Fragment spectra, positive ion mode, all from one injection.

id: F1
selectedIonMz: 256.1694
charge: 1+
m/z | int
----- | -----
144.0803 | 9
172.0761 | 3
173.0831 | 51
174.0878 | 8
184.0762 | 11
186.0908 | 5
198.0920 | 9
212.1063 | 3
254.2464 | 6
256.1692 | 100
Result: C17H21NO, seen as [M+H]+. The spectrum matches 2-(2-Heptenyl)-3-methyl-4-quinolinol, CCCCC=CCc1[nH]c2ccccc2c(=O)c1C (MSI level 2). Compound class: Organoheterocyclic compounds / Quinolines and derivatives. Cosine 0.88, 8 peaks. tR 795 s.
Fragment ions: 144.0803 C10H10N+ | 172.0761 C11H10NO+ (C6H12 lost) | 173.0831 C11H11NO+• | 184.0762 C12H10NO+ (C5H12 lost) | 186.0908 C12H12NO+ (C5H10 lost) | 198.0920 C13H12NO+ (C4H10 lost) | 212.1063 C14H14NO+ (C3H8 lost) | 256.1692 C17H22NO+ precursor

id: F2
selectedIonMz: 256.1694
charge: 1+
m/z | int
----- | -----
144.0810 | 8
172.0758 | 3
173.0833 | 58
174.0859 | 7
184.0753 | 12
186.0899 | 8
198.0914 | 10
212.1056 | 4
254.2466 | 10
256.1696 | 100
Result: The ion is C17H22NO+. Likely class: Quinolines and derivatives. (p = 1.00). tR 796 s.
Fragment ions: 144.0810 C10H10N+ | 172.0758 C11H10NO+ (C6H12 lost) | 173.0833 C11H11NO+• | 184.0753 C12H10NO+ (C5H12 lost) | 198.0914 C13H12NO+ (C4H10 lost) | 256.1696 C17H22NO+ precursor

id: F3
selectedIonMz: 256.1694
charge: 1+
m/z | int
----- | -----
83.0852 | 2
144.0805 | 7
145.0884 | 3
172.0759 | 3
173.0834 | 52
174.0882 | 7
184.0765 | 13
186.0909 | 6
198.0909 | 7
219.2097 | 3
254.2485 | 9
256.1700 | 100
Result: The ion is C17H22NO+. Likely class: Quinolines and derivatives. (p = 1.00). tR 798 s.
Fragment ions: 83.0852 C6H11+ | 144.0805 C10H10N+ | 172.0759 C11H10NO+ (C6H12 lost) | 173.0834 C11H11NO+• | 184.0765 C12H10NO+ (C5H12 lost) | 186.0909 C12H12NO+ (C5H10 lost) | 198.0909 C13H12NO+ (C4H10 lost) | 256.1700 C17H22NO+ precursor

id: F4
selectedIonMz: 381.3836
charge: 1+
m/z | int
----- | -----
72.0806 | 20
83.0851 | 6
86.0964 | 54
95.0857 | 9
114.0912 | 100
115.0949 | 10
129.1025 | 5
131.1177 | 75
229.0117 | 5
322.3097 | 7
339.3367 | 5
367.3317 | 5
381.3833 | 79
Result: Tentative composition C24H49N2O+. (p = 0.74). tR 804 s.
Fragment ions: 72.0806 C4H10N+ | 83.0851 C6H11+ | 86.0964 C5H12N+ | 95.0857 C7H11+ | 114.0912 C6H12NO+ | 129.1025 C6H13N2O+ | 131.1177 C6H15N2O+ | 322.3097 C21H40NO+ (C3H9N lost) | 339.3367 C21H43N2O+ (C3H6 lost) | 381.3833 C24H49N2O+ precursor

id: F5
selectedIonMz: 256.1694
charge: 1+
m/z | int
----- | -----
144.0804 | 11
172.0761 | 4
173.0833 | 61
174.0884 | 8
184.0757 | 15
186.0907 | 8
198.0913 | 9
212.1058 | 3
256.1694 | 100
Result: [M+H]+, C17H21NO, CCCCC=CCc1[nH]c2ccccc2c(=O)c1C, 2-(2-Heptenyl)-3-methyl-4-quinolinol [level 2]. Class: Organoheterocyclic compounds / Quinolines and derivatives. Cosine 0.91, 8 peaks. tR 811 s.
Fragment ions: 144.0804 C10H10N+ | 172.0761 C11H10NO+ (C6H12 lost) | 173.0833 C11H11NO+• | 184.0757 C12H10NO+ (C5H12 lost) | 186.0907 C12H12NO+ (C5H10 lost) | 198.0913 C13H12NO+ (C4H10 lost) | 212.1058 C14H14NO+ (C3H8 lost) | 256.1694 C17H22NO+ precursor

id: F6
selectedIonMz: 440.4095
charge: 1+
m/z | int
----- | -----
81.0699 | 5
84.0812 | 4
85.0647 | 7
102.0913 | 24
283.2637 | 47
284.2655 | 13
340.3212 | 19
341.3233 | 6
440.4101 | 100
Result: C27H54NO3+; most likely C27H53NO3 as [M+H]+. No structure assigned. Likely class: Fatty Acyls. (p = 0.93). tR 811 s.
Structure candidates for C27H53NO3 [M+H]+, most likely first: CCCCCCCCCCCCCCCC(=O)OCCN1C(C)(C)CC(O)CC1(C)C (in silico) 0.21 | none of these 0.79
Fragment ions: 81.0699 C6H9+ | 84.0812 C5H10N+ | 85.0647 C5H9O+ | 102.0913 C5H12NO+ | 283.2637 C18H35O2+ | 340.3212 C21H42NO2+ | 440.4101 C27H54NO3+ precursor

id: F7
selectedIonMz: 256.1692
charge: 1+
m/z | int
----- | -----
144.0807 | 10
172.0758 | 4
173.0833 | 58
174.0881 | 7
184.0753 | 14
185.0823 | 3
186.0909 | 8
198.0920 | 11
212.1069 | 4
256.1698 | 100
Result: [M+H]+ of 2-(2-Heptenyl)-3-methyl-4-quinolinol (C17H21NO); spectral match. CCCCC=CCc1[nH]c2ccccc2c(=O)c1C. (Organoheterocyclic compounds > Quinolines and derivatives). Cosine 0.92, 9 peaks. tR 812 s.
Fragment ions: 144.0807 C10H10N+ | 172.0758 C11H10NO+ (C6H12 lost) | 173.0833 C11H11NO+• | 184.0753 C12H10NO+ (C5H12 lost) | 186.0909 C12H12NO+ (C5H10 lost) | 198.0920 C13H12NO+ (C4H10 lost) | 212.1069 C14H14NO+ (C3H8 lost) | 256.1698 C17H22NO+ precursor

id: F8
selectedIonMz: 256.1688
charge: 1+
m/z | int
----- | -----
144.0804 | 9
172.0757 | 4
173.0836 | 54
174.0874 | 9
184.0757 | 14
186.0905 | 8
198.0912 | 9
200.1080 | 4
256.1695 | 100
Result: [M+H]+, C17H21NO, c1ccc2[nH]c(CC=CCCCC)c(C)c(=O)c2c1, 2-(2-Heptenyl)-3-methyl-4-quinolinol [level 2]. Belongs to Organoheterocyclic compounds > Quinolines and derivatives. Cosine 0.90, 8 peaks. tR 814 s.
Fragment ions: 144.0804 C10H10N+ | 172.0757 C11H10NO+ (C6H12 lost) | 173.0836 C11H11NO+• | 184.0757 C12H10NO+ (C5H12 lost) | 186.0905 C12H12NO+ (C5H10 lost) | 198.0912 C13H12NO+ (C4H10 lost) | 200.1080 C13H14NO+ (C4H8 lost) | 256.1695 C17H22NO+ precursor

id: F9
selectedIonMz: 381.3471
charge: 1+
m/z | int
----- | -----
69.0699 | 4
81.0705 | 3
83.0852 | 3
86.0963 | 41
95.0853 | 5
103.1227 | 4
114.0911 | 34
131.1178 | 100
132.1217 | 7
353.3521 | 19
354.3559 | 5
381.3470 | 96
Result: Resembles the [M+H]+ spectrum of FA 17:1 amide of leucine (m/z 382.3316); the precursor differs by +HN -O. Ion C23H45N2O2+, neutral C23H44N2O2. The link is tentative. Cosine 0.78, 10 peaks. tR 819 s.
Fragment ions: 81.0705 C6H9+ | 83.0852 C6H11+ | 86.0963 C5H12N+ | 95.0853 C7H11+ | 131.1178 C6H15N2O+ | 381.3470 C23H45N2O2+ precursor

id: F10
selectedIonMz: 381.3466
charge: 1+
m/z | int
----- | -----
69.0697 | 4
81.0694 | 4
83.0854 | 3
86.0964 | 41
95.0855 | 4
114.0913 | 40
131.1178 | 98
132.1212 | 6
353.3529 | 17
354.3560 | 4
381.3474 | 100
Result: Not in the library, but it fragments like FA 17:1 amide of leucine offset by -0.9840 = +HN -O. Likely C23H44N2O2, observed as [M+H]+. The scaffold is a hypothesis. tR 820 s.
Fragment ions: 81.0694 C6H9+ | 83.0854 C6H11+ | 86.0964 C5H12N+ | 95.0855 C7H11+ | 131.1178 C6H15N2O+ | 381.3474 C23H45N2O2+ precursor

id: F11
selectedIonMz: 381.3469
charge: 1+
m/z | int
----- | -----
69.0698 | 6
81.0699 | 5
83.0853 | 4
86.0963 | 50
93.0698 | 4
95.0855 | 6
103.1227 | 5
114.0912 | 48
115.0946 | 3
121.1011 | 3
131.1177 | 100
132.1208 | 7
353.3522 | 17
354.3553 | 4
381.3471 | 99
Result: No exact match. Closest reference: FA 17:1 amide of leucine ([M+H]+ 382.3316), shifted by -0.9840 (+HN -O). Ion C23H45N2O2+, neutral C23H44N2O2. Suggests O replaced by NH (such as acid to amide). Treat the relationship as a lead only. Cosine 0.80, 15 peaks. tR 824 s.
Fragment ions: 81.0699 C6H9+ | 83.0853 C6H11+ | 86.0963 C5H12N+ | 93.0698 C7H9+ | 95.0855 C7H11+ | 121.1011 C9H13+ | 131.1177 C6H15N2O+ | 381.3471 C23H45N2O2+ precursor

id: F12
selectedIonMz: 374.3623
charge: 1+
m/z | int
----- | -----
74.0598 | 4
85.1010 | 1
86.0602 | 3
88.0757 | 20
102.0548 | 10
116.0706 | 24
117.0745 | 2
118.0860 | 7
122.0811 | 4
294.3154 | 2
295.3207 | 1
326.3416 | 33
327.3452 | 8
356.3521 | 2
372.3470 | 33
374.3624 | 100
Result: C22H48NO3+; most likely C22H47NO3 as [M+H]+. No structure assigned. (p = 0.70). tR 824 s.
Structure candidates for C22H47NO3 [M+H]+, most likely first: N,N-bis(2-hydroxyethyl)octadecan-1-amine oxide, CCCCCCCCCCCCCCCCCC[N+]([O-])(CCO)CCO 0.14 | none of these 0.86
Fragment ions: 74.0598 C3H8NO+ | 86.0602 C4H8NO+ | 88.0757 C4H10NO+ | 102.0548 C4H8NO2+ | 116.0706 C5H10NO2+ | 118.0860 C5H12NO2+ | 122.0811 C4H12NO3+ | 294.3154 C20H40N+ (C2H8O3 lost) | 326.3416 C21H44NO+ (CH4O2 lost) | 356.3521 C22H46NO2+ (H2O lost) | 374.3624 C22H48NO3+ precursor

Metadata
Species: Burkholderia
Mass spectrometer: impact
Extract: ethyl acetate
Medium: LB
Time: 48 h
Title: Burkholderia trimethoprim LB
MassIVE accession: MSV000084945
